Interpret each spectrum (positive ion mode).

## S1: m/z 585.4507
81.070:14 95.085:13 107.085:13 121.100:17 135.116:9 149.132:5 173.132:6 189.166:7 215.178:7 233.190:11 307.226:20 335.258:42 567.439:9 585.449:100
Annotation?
The ion is C37H61O5+. Class: Glycerolipids. RT 19.2 min.
Assigned peaks: 81.070 = C6H9+; 95.085 = C7H11+; 107.085 = C8H11+; 121.100 = C9H13+; 135.116 = C10H15+; 149.132 = C11H17+; 173.132 = C13H17+; 215.178 = C16H23+; 233.190 = C16H25O+; 307.226 = C19H31O3+; 335.258 = C21H35O3+; 567.439 = C37H59O4+ (H2O lost); 585.449 = C37H61O5+ (precursor)

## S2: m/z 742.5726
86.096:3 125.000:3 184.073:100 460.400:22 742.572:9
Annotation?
Likely formula C42H80NO7P ([M+H]+, ion C42H81NO7P+). Class: Glycerophospholipids. RT 23.7 min.

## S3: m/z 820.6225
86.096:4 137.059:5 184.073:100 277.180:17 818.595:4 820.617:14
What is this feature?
Likely formula C48H86NO7P ([M+H]+, ion C48H87NO7P+). Class: Glycerophospholipids. RT 16.3 min.
Assigned peaks: 137.059 = C8H9O2+; 277.180 = C17H25O3+; 820.617 = C48H87NO7P+ (precursor)

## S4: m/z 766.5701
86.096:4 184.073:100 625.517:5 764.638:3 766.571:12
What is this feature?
The ion is C44H81NO7P+. Class: Glycerophospholipids. RT 20.8 min.

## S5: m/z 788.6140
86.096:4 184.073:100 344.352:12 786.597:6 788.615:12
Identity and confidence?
phosphatidylcholine; PC 36:1; C44H86NO8P; [M+H]+. RT 18.0 min.
Assigned peaks: 86.096 = C5H12N+; 344.352 = C21H46NO2+; 788.615 = C44H87NO8P+ (precursor)

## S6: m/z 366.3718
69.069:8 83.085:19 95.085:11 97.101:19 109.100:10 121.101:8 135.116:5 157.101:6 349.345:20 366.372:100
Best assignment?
The ion is C24H48NO+. RT 20.2 min.
Assigned peaks: 69.069 = C5H9+; 83.085 = C6H11+; 95.085 = C7H11+; 97.101 = C7H13+; 109.100 = C8H13+; 121.101 = C9H13+; 135.116 = C10H15+; 349.345 = C24H45O+ (NH3 lost); 366.372 = C24H48NO+ (precursor)

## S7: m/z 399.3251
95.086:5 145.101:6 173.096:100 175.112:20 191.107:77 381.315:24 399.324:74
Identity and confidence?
The ion is C27H43O2+. Class: Steroids and steroid derivatives. RT 16.9 min.
Assigned peaks: 95.086 = C7H11+; 145.101 = C11H13+; 173.096 = C12H13O+; 175.112 = C12H15O+; 191.107 = C12H15O2+; 381.315 = C27H41O+ (H2O lost); 399.324 = C27H43O2+ (precursor)

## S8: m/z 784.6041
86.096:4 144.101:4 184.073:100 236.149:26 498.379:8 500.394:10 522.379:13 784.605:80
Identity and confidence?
DGTS 38:6, C48H81NO7, [M+H]+; DGTS or DGTA betaine lipid by its class-specific fragments. RT 21.9 min.
Assigned peaks: 144.101 = C7H14NO2+; 236.149 = C10H22NO5+; 498.379 = C28H52NO6+; 500.394 = C28H54NO6+; 522.379 = C30H52NO6+; 784.605 = C48H82NO7+ (precursor)

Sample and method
Source: Orbicella faveolata
MS platform: impact II
Preparation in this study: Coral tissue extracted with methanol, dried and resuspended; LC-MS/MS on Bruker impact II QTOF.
Material: coral tissue extract
Setting: ECA
Health: healthy (SCTLD absent)
Time: Fall
Project: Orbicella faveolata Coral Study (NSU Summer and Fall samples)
